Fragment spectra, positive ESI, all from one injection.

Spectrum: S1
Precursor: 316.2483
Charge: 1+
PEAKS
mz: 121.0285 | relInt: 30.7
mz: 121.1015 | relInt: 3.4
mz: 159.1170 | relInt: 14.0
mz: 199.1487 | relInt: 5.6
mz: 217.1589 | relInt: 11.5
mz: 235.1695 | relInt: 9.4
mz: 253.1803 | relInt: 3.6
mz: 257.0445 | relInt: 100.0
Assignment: Not annotated. It comes off at 162 s.

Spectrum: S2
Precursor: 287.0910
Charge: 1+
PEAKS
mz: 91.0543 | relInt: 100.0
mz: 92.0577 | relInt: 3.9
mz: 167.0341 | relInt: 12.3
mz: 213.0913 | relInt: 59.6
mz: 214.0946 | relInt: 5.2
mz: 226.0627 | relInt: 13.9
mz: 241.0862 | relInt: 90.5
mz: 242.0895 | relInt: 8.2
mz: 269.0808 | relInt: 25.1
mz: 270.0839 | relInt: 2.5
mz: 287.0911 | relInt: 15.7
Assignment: C16H15O5+; most likely C16H14O5 as [M+H]+. No structure assigned. It comes off at 165 s.
Peaks:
287.0911 = C16H15O5+ precursor
269.0808 = C16H13O4+ (H2O lost)
241.0862 = C15H13O3+ (CH2O2 lost)
226.0627 = C14H10O3+•
213.0913 = C14H13O2+ (C2H2O3 lost)
167.0341 = C8H7O4+ (C8H8O lost)
91.0543 = C7H7+ (C9H8O5 lost)

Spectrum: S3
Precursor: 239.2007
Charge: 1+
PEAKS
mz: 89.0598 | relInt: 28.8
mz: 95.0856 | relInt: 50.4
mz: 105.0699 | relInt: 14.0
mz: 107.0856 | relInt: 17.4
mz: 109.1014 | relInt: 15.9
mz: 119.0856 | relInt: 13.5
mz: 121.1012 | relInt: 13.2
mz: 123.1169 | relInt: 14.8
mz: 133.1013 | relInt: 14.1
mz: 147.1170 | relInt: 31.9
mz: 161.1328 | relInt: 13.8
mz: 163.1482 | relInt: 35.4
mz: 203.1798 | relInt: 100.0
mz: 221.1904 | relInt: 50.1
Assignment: C15H27O2+; most likely C15H26O2 as [M+H]+. No structure assigned. Likely class: Prenol lipids. It comes off at 168 s.
Peaks:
221.1904 = C15H25O+ (H2O lost)
203.1798 = C15H23+ (2 H2O lost)
163.1482 = C12H19+ (C3H8O2 lost)
161.1328 = C12H17+ (C3H10O2 lost)
123.1169 = C9H15+ (C6H12O2 lost)
121.1012 = C9H13+ (C6H14O2 lost)
119.0856 = C9H11+ (C6H16O2 lost)
109.1014 = C8H13+ (C7H14O2 lost)
107.0856 = C8H11+ (C7H16O2 lost)
105.0699 = C8H9+ (C7H18O2 lost)
95.0856 = C7H11+ (C8H16O2 lost)

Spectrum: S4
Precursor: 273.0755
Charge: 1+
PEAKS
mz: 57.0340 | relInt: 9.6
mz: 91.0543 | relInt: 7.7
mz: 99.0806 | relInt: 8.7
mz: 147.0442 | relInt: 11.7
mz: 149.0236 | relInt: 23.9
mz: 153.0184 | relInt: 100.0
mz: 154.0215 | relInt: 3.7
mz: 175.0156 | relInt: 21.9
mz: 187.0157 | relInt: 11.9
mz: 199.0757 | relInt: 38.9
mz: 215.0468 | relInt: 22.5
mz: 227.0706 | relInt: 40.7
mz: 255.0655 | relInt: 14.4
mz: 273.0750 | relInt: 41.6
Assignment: C15H13O5+; most likely C15H12O5 as [M+H]+. No structure assigned. Likely class: Flavonoids. It comes off at 175 s.
Possible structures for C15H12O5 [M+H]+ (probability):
Pinobanksin, O=C1c2c(O)cc(O)cc2OC(c2ccccc2)C1O (30%)
4,6,7-trihydroxy-3-phenyl-3,4-dihydrochromen-2-one, O=C1Oc2cc(O)c(O)cc2C(O)C1c1ccccc1 (21%)
Cc1cc2c(c(=O)o1)C(=O)C(O)C(c1ccccc1)O2 (3%)
something else (46%)
Peaks:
273.0750 = C15H13O5+ precursor
255.0655 = C15H11O4+ (H2O lost)
227.0706 = C14H11O3+ (CH2O2 lost)
199.0757 = C13H11O2+ (C2H2O3 lost)
153.0184 = C7H5O4+ (C8H8O lost)
149.0236 = C8H5O3+ (C7H8O2 lost)
147.0442 = C9H7O2+ (C6H6O3 lost)
91.0543 = C7H7+ (C8H6O5 lost)
57.0340 = C3H5O+

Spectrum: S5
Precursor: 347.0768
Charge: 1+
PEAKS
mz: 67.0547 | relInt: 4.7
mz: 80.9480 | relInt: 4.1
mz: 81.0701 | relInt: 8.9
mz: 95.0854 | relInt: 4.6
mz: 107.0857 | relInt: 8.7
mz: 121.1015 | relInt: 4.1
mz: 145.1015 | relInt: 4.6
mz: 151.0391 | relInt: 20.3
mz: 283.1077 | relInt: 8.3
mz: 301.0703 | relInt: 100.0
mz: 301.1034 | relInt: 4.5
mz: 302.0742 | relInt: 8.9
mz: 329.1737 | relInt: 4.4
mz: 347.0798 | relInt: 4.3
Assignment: Tentative composition C17H15O8+. It comes off at 177 s.
Peaks:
347.0798 = C17H15O8+ precursor
301.0703 = C16H13O6+ (CH2O2 lost)
151.0391 = C8H7O3+ (C9H8O5 lost)
81.0701 = C6H9+
67.0547 = C5H7+

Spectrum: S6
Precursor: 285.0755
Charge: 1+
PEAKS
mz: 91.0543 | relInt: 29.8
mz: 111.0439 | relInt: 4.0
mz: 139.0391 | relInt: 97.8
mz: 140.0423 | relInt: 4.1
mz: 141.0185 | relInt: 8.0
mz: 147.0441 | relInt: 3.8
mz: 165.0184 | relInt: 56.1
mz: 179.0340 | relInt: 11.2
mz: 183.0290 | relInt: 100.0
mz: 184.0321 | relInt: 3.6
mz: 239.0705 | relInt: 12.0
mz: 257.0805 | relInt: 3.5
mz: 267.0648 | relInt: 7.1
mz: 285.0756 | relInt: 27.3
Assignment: The ion is best explained as C16H13O5+. It comes off at 179 s.
Peaks:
285.0756 = C16H13O5+ precursor
267.0648 = C16H11O4+ (H2O lost)
239.0705 = C15H11O3+ (CH2O2 lost)
183.0290 = C8H7O5+ (C8H6 lost)
179.0340 = C9H7O4+ (C7H6O lost)
165.0184 = C8H5O4+ (C8H8O lost)
141.0185 = C6H5O4+ (C10H8O lost)
139.0391 = C7H7O3+ (C9H6O2 lost)
111.0439 = C6H7O2+ (C10H6O3 lost)
91.0543 = C7H7+ (C9H6O5 lost)

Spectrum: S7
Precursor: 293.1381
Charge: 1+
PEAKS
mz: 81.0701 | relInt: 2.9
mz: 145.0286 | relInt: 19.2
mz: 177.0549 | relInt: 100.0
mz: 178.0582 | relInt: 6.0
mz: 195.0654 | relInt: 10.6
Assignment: C16H21O5+; most likely C16H20O5 as [M+H]+. No structure assigned. Likely class: Cinnamic acids and derivatives. It comes off at 184 s.
Possible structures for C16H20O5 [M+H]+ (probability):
COc1cc(C=CC(=O)OCC(=O)C(C)(C)C)ccc1O (6%)
3-oxohexyl 3-(4-hydroxy-3-methoxyphenyl)prop-2-enoate, CCCC(=O)CCOC(=O)C=Cc1ccc(O)c(OC)c1 (4%)
something else (90%)
Peaks:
195.0654 = C10H11O4+ (C6H10O lost)
177.0549 = C10H9O3+ (C6H12O2 lost)
145.0286 = C9H5O2+ (C7H16O3 lost)

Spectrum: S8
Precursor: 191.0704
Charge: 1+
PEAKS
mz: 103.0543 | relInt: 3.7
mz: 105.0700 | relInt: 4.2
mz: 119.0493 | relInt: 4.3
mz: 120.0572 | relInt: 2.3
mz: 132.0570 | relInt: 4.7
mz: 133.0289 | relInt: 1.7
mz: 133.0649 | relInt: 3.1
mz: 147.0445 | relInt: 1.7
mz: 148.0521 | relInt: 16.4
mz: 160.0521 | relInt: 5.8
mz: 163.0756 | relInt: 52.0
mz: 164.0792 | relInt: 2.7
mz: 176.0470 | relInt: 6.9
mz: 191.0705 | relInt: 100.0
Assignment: Composition C11H11O3+; not identified further. Likely class: Cinnamic acids and derivatives. It comes off at 192 s.
Peaks:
191.0705 = C11H11O3+ precursor
176.0470 = C10H8O3+•
163.0756 = C10H11O2+ (CO lost)
160.0521 = C10H8O2+•
148.0521 = C9H8O2+•
133.0649 = C9H9O+ (C2H2O2 lost)
119.0493 = C8H7O+ (C3H4O2 lost)
105.0700 = C8H9+ (C3H2O3 lost)
103.0543 = C8H7+ (C3H4O3 lost)

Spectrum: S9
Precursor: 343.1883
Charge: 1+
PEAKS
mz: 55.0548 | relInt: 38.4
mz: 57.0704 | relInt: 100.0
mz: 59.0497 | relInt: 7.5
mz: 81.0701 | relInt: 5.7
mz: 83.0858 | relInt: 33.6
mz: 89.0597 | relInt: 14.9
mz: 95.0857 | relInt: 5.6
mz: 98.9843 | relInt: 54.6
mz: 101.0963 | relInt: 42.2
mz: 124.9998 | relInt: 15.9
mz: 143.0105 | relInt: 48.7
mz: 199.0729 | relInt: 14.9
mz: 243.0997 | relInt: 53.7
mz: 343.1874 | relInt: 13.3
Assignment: C14H32O7P+; most likely C14H31O7P as [M+H]+. No structure assigned. Likely class: Organic phosphoric acids and derivatives. It comes off at 199 s.
Possible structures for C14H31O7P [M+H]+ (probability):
bis(2-butoxyethyl) 2-hydroxyethyl phosphate, CCCCOCCOP(=O)(OCCO)OCCOCCCC (30%)
CCCCOCCOCCOP(=O)(O)OCCOCCCC (in silico) (11%)
something else (59%)
Peaks:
343.1874 = C14H32O7P+ precursor
243.0997 = C8H20O6P+ (C6H12O lost)
199.0729 = C6H16O5P+ (C8H16O2 lost)
143.0105 = C2H8O5P+
124.9998 = C2H6O4P+
101.0963 = C6H13O+
98.9843 = H4O4P+
95.0857 = C7H11+
89.0597 = C4H9O2+
83.0858 = C6H11+
81.0701 = C6H9+
59.0497 = C3H7O+
57.0704 = C4H9+
55.0548 = C4H7+

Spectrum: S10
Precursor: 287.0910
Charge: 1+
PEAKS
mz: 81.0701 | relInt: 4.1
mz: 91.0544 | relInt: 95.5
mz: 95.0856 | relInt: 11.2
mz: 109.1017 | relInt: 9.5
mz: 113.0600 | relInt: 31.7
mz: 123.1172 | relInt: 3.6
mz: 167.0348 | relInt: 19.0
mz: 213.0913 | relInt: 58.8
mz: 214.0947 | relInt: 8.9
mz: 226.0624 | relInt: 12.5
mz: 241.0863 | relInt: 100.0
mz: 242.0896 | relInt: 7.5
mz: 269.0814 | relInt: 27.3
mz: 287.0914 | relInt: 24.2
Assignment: Composition C16H15O5+; not identified further. It comes off at 207 s.
Peaks:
287.0914 = C16H15O5+ precursor
269.0814 = C16H13O4+ (H2O lost)
241.0863 = C15H13O3+ (CH2O2 lost)
226.0624 = C14H10O3+•
213.0913 = C14H13O2+ (C2H2O3 lost)
167.0348 = C8H7O4+ (C8H8O lost)
113.0600 = C6H9O2+ (C10H6O3 lost)
91.0544 = C7H7+ (C9H8O5 lost)
81.0701 = C6H9+

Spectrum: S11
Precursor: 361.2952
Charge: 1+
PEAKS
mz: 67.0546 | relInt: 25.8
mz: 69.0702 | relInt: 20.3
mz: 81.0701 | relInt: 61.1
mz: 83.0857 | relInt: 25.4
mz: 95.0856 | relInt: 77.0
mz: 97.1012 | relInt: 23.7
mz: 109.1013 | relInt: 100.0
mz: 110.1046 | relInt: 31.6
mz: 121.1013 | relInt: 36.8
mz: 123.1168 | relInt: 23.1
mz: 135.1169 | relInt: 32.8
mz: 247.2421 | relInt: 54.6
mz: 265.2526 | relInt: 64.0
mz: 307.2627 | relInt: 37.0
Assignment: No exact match. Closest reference: Nephromopsic acid, CCCCCCCCCCCCCC1OC(=O)C(C)C1C(=O)O ([M+CH3OH+H]+ 359.2792), shifted by +2.0157 (+H2). (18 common, 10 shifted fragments) Formula C19H36O4, [M+CH3OH+H]+. The link is tentative. It comes off at 209 s.
Peaks:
307.2627 = C20H35O2+ (3 H2O lost)
265.2526 = C18H33O+ (C2H8O4 lost)
247.2421 = C18H31+ (C2H10O5 lost)
135.1169 = C10H15+
123.1168 = C9H15+
121.1013 = C9H13+
109.1013 = C8H13+
97.1012 = C7H13+
95.0856 = C7H11+
83.0857 = C6H11+
81.0701 = C6H9+
69.0702 = C5H9+
67.0546 = C5H7+

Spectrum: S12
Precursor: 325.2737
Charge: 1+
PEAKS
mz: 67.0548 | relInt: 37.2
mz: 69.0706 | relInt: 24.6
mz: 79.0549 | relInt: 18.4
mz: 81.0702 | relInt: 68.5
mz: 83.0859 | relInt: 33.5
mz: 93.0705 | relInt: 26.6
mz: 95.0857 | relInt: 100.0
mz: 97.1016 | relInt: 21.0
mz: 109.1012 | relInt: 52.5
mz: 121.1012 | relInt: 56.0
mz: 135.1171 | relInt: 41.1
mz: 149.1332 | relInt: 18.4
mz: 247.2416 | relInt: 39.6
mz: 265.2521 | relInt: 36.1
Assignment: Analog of FA 20:3; mass difference +18.0106, +H2O. 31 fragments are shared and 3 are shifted. That gives C20H37O3+. Reads as water added: a hydrated form, or a less dehydrated ion of the same compound. Treat the relationship as a lead only. It comes off at 209 s.
Peaks:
265.2521 = C18H33O+ (C2H4O2 lost)
247.2416 = C18H31+ (C2H6O3 lost)
149.1332 = C11H17+ (C9H20O3 lost)
135.1171 = C10H15+ (C10H22O3 lost)
121.1012 = C9H13+
109.1012 = C8H13+
97.1016 = C7H13+
95.0857 = C7H11+
93.0705 = C7H9+
83.0859 = C6H11+
81.0702 = C6H9+
79.0549 = C6H7+
69.0706 = C5H9+
67.0548 = C5H7+

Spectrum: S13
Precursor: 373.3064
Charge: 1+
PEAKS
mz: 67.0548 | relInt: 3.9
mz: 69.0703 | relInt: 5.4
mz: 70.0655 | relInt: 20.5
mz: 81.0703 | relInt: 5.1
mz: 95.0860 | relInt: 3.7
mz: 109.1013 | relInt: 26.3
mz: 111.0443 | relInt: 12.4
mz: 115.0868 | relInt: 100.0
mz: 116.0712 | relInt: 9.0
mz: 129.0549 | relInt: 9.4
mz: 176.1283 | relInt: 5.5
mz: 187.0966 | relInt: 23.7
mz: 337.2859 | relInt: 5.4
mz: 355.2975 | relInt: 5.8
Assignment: C20H41N2O4+; most likely C20H40N2O4 as [M+H]+. No structure assigned. Likely class: Carboxylic acids and derivatives. It comes off at 213 s.
Peaks:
355.2975 = C20H39N2O3+ (H2O lost)
337.2859 = C20H37N2O2+ (2 H2O lost)
187.0966 = C9H15O4+ (C11H26N2 lost)
176.1283 = C8H18NO3+ (C12H23NO lost)
129.0549 = C6H9O3+
116.0712 = C5H10NO2+
115.0868 = C5H11N2O+
111.0443 = C6H7O2+
109.1013 = C8H13+
81.0703 = C6H9+
70.0655 = C4H8N+
69.0703 = C5H9+

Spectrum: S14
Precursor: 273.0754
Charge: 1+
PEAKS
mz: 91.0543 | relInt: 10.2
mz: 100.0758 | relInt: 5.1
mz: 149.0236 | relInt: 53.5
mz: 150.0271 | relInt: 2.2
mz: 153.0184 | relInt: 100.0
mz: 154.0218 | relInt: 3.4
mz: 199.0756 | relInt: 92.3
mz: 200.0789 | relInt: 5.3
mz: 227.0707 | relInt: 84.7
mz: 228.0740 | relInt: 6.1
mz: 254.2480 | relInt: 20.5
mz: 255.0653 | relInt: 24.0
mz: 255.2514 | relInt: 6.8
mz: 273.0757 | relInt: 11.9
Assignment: Composition C15H13O5+; not identified further. Likely class: Flavonoids. It comes off at 215 s.
Peaks:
273.0757 = C15H13O5+ precursor
255.0653 = C15H11O4+ (H2O lost)
227.0707 = C14H11O3+ (CH2O2 lost)
199.0756 = C13H11O2+ (C2H2O3 lost)
153.0184 = C7H5O4+ (C8H8O lost)
149.0236 = C8H5O3+ (C7H8O2 lost)
91.0543 = C7H7+ (C8H6O5 lost)

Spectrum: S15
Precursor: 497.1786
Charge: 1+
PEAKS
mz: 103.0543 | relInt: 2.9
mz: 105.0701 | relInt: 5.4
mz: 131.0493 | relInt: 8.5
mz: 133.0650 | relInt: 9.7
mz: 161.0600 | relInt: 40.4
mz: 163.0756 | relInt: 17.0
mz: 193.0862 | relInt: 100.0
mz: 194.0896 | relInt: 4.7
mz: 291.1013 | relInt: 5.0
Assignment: C25H30NaO9+; most likely C25H30O9 as [M+Na]+. No structure assigned. It comes off at 220 s.
Possible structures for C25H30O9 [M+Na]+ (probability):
COc1cc(C(OC)C(COC(C)=O)Oc2ccc(C=CCOC(C)=O)cc2OC)ccc1O (in silico) (6%)
COCC=Cc1ccc(OC(COC(C)=O)C(OC(C)=O)c2ccc(O)c(OC)c2)c(OC)c1 (in silico) (3%)
COc1ccc(C(OC(C)=O)C(COC(C)=O)Oc2ccc(C(C)OC(C)=O)cc2)cc1OC (3%)
something else (88%)
Peaks:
291.1013 = C19H15O3+
193.0862 = C11H13O3+
163.0756 = C10H11O2+
161.0600 = C10H9O2+
133.0650 = C9H9O+
131.0493 = C9H7O+
105.0701 = C8H9+

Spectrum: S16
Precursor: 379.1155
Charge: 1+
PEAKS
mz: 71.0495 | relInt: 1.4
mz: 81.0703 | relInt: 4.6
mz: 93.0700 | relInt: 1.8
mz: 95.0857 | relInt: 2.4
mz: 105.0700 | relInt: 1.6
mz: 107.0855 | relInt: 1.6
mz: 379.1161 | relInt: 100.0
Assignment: C20H20NaO6+; most likely C20H20O6 as [M+Na]+. No structure assigned. Likely class: Flavonoids. This ion alone may not settle the call. It comes off at 222 s.
Peaks:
379.1161 = C20H20NaO6+ precursor
107.0855 = C8H11+
105.0700 = C8H9+
95.0857 = C7H11+
93.0700 = C7H9+
81.0703 = C6H9+
71.0495 = C4H7O+

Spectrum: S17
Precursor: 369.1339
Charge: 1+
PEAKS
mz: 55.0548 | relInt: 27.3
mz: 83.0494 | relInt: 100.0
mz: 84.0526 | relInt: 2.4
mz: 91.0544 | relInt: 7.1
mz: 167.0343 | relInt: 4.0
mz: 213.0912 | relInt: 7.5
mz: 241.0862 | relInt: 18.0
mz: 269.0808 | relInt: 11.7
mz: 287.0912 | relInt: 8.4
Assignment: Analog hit: (8,8-dimethyl-2,10-dioxo-9H-pyrano[2,3-f]chromen-9-yl) (Z)-2-methylbut-2-enoate | CC=C(C)C(=O)OC1C(=O)c2c(ccc3ccc(=O)oc23)OC1(C)C | [M+H]+ | delta +26.0157 | +C2H2. 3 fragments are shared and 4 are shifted. Likely C21H20O6, observed as [M+H]+. Likely change: C2H2 more (two carbons and a double bond). The scaffold is a hypothesis. It comes off at 225 s.
Peaks:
287.0912 = C16H15O5+ (C5H6O lost)
269.0808 = C16H13O4+ (C5H8O2 lost)
241.0862 = C15H13O3+ (C6H8O3 lost)
213.0912 = C14H13O2+ (C7H8O4 lost)
83.0494 = C5H7O+
55.0548 = C4H7+

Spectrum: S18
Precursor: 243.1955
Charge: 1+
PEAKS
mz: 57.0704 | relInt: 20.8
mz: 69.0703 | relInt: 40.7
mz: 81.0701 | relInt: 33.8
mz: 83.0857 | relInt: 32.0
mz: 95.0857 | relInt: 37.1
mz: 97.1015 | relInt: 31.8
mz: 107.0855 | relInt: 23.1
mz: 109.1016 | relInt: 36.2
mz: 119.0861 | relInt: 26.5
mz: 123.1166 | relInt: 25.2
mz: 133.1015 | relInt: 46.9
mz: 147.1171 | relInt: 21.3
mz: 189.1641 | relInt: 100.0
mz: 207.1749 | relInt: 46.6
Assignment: Composition C14H27O3+; not identified further. It comes off at 228 s.
Peaks:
207.1749 = C14H23O+ (2 H2O lost)
189.1641 = C14H21+ (3 H2O lost)
147.1171 = C11H15+ (C3H12O3 lost)
133.1015 = C10H13+ (C4H14O3 lost)
123.1166 = C9H15+ (C5H12O3 lost)
119.0861 = C9H11+ (C5H16O3 lost)
109.1016 = C8H13+ (C6H14O3 lost)
107.0855 = C8H11+ (C6H16O3 lost)
97.1015 = C7H13+ (C7H14O3 lost)
95.0857 = C7H11+ (C7H16O3 lost)
83.0857 = C6H11+ (C8H16O3 lost)
81.0701 = C6H9+ (C8H18O3 lost)
69.0703 = C5H9+ (C9H18O3 lost)
57.0704 = C4H9+ (C10H18O3 lost)

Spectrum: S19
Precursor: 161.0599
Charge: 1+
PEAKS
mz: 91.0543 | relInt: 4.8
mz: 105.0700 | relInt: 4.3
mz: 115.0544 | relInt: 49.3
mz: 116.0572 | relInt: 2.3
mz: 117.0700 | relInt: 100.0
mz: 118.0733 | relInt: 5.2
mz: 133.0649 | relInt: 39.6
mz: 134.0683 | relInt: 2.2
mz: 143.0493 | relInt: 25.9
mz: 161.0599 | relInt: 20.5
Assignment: C10H9O2+; most likely C10H8O2 as [M+H]+. No structure assigned. It comes off at 228 s.
Peaks:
161.0599 = C10H9O2+ precursor
143.0493 = C10H7O+ (H2O lost)
133.0649 = C9H9O+ (CO lost)
117.0700 = C9H9+ (CO2 lost)
115.0544 = C9H7+ (CH2O2 lost)
105.0700 = C8H9+ (C2O2 lost)
91.0543 = C7H7+ (C3H2O2 lost)

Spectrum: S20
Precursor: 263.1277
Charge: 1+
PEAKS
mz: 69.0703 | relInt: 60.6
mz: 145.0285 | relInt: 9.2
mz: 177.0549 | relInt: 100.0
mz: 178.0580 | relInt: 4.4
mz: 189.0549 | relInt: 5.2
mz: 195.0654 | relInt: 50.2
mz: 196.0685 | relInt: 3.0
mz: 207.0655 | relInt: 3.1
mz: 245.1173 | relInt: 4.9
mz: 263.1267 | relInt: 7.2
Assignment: Composition C15H19O4+; not identified further. Likely class: Cinnamic acids and derivatives. It comes off at 229 s.
Peaks:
263.1267 = C15H19O4+ precursor
245.1173 = C15H17O3+ (H2O lost)
195.0654 = C10H11O4+ (C5H8 lost)
189.0549 = C11H9O3+ (C4H10O lost)
177.0549 = C10H9O3+ (C5H10O lost)
145.0285 = C9H5O2+ (C6H14O2 lost)
69.0703 = C5H9+ (C10H10O4 lost)

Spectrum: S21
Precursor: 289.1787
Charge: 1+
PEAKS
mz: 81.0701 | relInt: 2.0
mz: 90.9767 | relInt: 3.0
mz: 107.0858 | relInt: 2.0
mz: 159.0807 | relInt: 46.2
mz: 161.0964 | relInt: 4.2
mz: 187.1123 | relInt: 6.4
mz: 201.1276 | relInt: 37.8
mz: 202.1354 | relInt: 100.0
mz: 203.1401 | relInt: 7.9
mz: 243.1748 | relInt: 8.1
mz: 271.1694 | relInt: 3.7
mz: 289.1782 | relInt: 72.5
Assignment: Composition C16H26NaO3+; not identified further. This ion alone may not settle the call. It comes off at 241 s.
Peaks:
289.1782 = C16H26NaO3+ precursor
202.1354 = C14H18O+•
201.1276 = C14H17O+ (C2H9NaO2 lost)
187.1123 = C13H15O+ (C3H11NaO2 lost)
161.0964 = C11H13O+ (C5H13NaO2 lost)

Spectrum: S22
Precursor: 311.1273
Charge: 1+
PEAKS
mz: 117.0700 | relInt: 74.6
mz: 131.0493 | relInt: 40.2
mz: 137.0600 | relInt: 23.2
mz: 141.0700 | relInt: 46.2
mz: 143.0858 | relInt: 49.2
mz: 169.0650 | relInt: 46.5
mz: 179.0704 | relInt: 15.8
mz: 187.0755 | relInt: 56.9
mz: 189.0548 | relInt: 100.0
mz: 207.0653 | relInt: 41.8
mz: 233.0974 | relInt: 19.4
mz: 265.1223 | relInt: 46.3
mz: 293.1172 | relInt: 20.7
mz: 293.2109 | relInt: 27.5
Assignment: Composition C19H19O4+; not identified further. It comes off at 245 s.
Peaks:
293.1172 = C19H17O3+ (H2O lost)
265.1223 = C18H17O2+ (CH2O2 lost)
233.0974 = C17H13O+ (C2H6O3 lost)
207.0653 = C11H11O4+ (C8H8 lost)
189.0548 = C11H9O3+ (C8H10O lost)
187.0755 = C12H11O2+ (C7H8O2 lost)
179.0704 = C10H11O3+ (C9H8O lost)
169.0650 = C12H9O+ (C7H10O3 lost)
143.0858 = C11H11+ (C8H8O4 lost)
141.0700 = C11H9+ (C8H10O4 lost)
137.0600 = C8H9O2+ (C11H10O2 lost)
131.0493 = C9H7O+ (C10H12O3 lost)
117.0700 = C9H9+ (C10H10O4 lost)

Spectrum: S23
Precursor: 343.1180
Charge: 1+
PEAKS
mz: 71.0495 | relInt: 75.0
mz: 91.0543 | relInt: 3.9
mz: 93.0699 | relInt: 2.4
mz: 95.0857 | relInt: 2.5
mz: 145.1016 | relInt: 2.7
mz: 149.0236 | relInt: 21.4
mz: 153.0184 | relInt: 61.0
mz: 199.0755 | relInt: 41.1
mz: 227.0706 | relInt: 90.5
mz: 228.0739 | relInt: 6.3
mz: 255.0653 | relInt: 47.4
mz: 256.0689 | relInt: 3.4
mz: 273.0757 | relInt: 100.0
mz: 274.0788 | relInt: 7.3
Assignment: C19H19O6+; most likely C19H18O6 as [M+H]+. No structure assigned. It comes off at 246 s.
Possible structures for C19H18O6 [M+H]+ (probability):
CCCC(=O)OC1C(=O)c2c(O)cc(O)cc2OC1c1ccccc1 (45%)
CC(C)C(=O)OC1C(=O)c2c(O)cc(O)cc2OC1c1ccccc1 (20%)
something else (35%)
Peaks:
273.0757 = C15H13O5+ (C4H6O lost)
255.0653 = C15H11O4+ (C4H8O2 lost)
227.0706 = C14H11O3+ (C5H8O3 lost)
199.0755 = C13H11O2+ (C6H8O4 lost)
153.0184 = C7H5O4+ (C12H14O2 lost)
149.0236 = C8H5O3+ (C11H14O3 lost)
71.0495 = C4H7O+

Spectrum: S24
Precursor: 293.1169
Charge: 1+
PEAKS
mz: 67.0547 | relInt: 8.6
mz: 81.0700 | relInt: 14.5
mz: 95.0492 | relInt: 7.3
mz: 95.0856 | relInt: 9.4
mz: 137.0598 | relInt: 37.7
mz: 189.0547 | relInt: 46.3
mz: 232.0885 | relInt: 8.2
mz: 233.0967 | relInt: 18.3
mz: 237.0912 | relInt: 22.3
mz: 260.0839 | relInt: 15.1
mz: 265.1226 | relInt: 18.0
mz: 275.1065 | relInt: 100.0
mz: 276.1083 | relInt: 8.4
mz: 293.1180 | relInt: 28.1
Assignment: Composition C19H17O3+; not identified further. It comes off at 247 s.
Peaks:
293.1180 = C19H17O3+ precursor
275.1065 = C19H15O2+ (H2O lost)
265.1226 = C18H17O2+ (CO lost)
260.0839 = C18H12O2+•
237.0912 = C16H13O2+ (C3H4O lost)
233.0967 = C17H13O+ (C2H4O2 lost)
189.0547 = C11H9O3+ (C8H8 lost)
137.0598 = C8H9O2+ (C11H8O lost)
95.0856 = C7H11+ (C12H6O3 lost)
95.0492 = C6H7O+ (C13H10O2 lost)
81.0700 = C6H9+
67.0547 = C5H7+

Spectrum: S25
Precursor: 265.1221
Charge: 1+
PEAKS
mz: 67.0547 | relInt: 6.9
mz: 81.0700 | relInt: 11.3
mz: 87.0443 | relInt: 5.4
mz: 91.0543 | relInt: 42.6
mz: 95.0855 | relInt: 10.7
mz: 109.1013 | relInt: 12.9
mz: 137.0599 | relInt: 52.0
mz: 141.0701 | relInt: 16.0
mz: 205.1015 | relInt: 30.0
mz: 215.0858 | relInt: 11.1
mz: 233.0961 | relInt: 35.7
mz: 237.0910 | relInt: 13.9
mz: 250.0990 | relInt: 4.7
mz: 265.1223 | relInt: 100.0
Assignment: Tentative composition C18H17O2+. It comes off at 247 s.
Peaks:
265.1223 = C18H17O2+ precursor
237.0910 = C16H13O2+ (C2H4 lost)
233.0961 = C17H13O+ (CH4O lost)
215.0858 = C17H11+ (CH6O2 lost)
205.1015 = C16H13+ (C2H4O2 lost)
141.0701 = C11H9+ (C7H8O2 lost)
137.0599 = C8H9O2+ (C10H8 lost)
95.0855 = C7H11+ (C11H6O2 lost)
91.0543 = C7H7+ (C11H10O2 lost)
87.0443 = C4H7O2+ (C14H10 lost)
81.0700 = C6H9+ (C12H8O2 lost)
67.0547 = C5H7+ (C13H10O2 lost)

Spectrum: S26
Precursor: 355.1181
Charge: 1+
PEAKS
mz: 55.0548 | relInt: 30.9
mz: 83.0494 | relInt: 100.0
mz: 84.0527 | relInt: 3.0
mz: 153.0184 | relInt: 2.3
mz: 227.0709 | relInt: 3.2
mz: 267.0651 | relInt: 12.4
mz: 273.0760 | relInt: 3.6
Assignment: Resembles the [M+H]+ spectrum of (8,8-dimethyl-2,10-dioxo-9H-pyrano[2,3-f]chromen-9-yl) (Z)-2-methylbut-2-enoate (CC=C(C)C(=O)OC1C(=O)c2c(ccc3ccc(=O)oc23)OC1(C)C, m/z 343.1176); the precursor differs by +C. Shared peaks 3, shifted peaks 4. So [M+H]+ of C20H18O6. Treat the relationship as a lead only. It comes off at 248 s.
Peaks:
273.0760 = C15H13O5+ (C5H6O lost)
227.0709 = C14H11O3+ (C6H8O3 lost)
83.0494 = C5H7O+
55.0548 = C4H7+

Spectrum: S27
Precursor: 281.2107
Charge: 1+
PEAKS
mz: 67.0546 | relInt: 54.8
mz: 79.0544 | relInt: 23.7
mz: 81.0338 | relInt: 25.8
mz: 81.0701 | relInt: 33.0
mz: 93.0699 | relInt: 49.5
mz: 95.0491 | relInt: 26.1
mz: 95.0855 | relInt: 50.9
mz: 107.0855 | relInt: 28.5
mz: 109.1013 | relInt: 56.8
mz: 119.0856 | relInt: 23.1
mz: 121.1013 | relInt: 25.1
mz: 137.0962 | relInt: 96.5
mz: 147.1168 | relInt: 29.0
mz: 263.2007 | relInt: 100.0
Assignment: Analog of FA 18:3;O; mass difference -14.0157, -CH2. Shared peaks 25, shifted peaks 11. So [M+H]+ of C17H28O3. Suggests one CH2 fewer (demethylated form or lower homolog). The scaffold is a hypothesis. It comes off at 258 s.
Peaks:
263.2007 = C17H27O2+ (H2O lost)
147.1168 = C11H15+ (C6H14O3 lost)
137.0962 = C9H13O+ (C8H16O2 lost)
121.1013 = C9H13+ (C8H16O3 lost)
119.0856 = C9H11+ (C8H18O3 lost)
109.1013 = C8H13+ (C9H16O3 lost)
107.0855 = C8H11+ (C9H18O3 lost)
95.0855 = C7H11+ (C10H18O3 lost)
95.0491 = C6H7O+ (C11H22O2 lost)
93.0699 = C7H9+ (C10H20O3 lost)
81.0701 = C6H9+
81.0338 = C5H5O+
79.0544 = C6H7+
67.0546 = C5H7+

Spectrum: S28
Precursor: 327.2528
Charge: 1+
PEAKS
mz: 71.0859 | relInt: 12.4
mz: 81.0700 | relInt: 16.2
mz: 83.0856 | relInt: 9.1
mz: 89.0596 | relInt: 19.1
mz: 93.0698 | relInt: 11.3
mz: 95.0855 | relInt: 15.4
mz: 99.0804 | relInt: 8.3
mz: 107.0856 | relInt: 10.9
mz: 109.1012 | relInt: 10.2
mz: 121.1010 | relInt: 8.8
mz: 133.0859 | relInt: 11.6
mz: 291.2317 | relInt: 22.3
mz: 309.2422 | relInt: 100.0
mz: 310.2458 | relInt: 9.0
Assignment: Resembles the [M+H-H2O]+ spectrum of FA 18:1;O2 (m/z 297.2424); the precursor differs by +CH2O. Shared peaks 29, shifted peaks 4. That gives C19H35O4+. The link is tentative. It comes off at 261 s.
Peaks:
309.2422 = C19H33O3+ (H2O lost)
291.2317 = C19H31O2+ (2 H2O lost)
121.1010 = C9H13+
109.1012 = C8H13+
107.0856 = C8H11+
99.0804 = C6H11O+
95.0855 = C7H11+
93.0698 = C7H9+
83.0856 = C6H11+
81.0700 = C6H9+
71.0859 = C5H11+

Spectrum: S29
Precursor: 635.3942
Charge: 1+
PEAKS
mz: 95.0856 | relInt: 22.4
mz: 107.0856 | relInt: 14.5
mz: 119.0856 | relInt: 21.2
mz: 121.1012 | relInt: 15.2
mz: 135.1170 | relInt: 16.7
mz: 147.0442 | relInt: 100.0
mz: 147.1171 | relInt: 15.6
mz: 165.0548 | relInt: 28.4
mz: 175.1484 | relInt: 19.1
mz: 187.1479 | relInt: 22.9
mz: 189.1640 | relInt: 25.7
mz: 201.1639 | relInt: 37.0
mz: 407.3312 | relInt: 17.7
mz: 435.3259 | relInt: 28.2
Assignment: C39H55O7+; most likely C39H54O7 as [M+H]+. No structure assigned. It comes off at 267 s.
Peaks:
435.3259 = C30H43O2+
407.3312 = C29H43O+
201.1639 = C15H21+
189.1640 = C14H21+
187.1479 = C14H19+
175.1484 = C13H19+
165.0548 = C9H9O3+
147.1171 = C11H15+
147.0442 = C9H7O2+
135.1170 = C10H15+
121.1012 = C9H13+
119.0856 = C9H11+
107.0856 = C8H11+
95.0856 = C7H11+

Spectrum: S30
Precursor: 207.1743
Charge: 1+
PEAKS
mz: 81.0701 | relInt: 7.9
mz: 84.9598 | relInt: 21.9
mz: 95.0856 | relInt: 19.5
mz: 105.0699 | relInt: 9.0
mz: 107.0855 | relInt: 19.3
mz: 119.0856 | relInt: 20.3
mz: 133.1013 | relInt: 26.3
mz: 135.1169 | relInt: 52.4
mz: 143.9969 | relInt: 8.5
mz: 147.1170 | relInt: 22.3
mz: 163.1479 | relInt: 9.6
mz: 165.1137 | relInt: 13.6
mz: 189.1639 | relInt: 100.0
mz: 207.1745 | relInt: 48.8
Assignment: Composition C14H23O+; not identified further. It comes off at 269 s.
Peaks:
207.1745 = C14H23O+ precursor
189.1639 = C14H21+ (H2O lost)
163.1479 = C12H19+ (C2H4O lost)
147.1170 = C11H15+ (C3H8O lost)
135.1169 = C10H15+ (C4H8O lost)
133.1013 = C10H13+ (C4H10O lost)
119.0856 = C9H11+ (C5H12O lost)
107.0855 = C8H11+ (C6H12O lost)
105.0699 = C8H9+ (C6H14O lost)
95.0856 = C7H11+ (C7H12O lost)
81.0701 = C6H9+ (C8H14O lost)

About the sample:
Source given for the study: environmental samples
MS platform: Q Exactive
Preparation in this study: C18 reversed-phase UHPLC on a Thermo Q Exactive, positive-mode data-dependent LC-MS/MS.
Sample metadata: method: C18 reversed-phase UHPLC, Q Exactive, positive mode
Project: EMP 500 Metabolomics
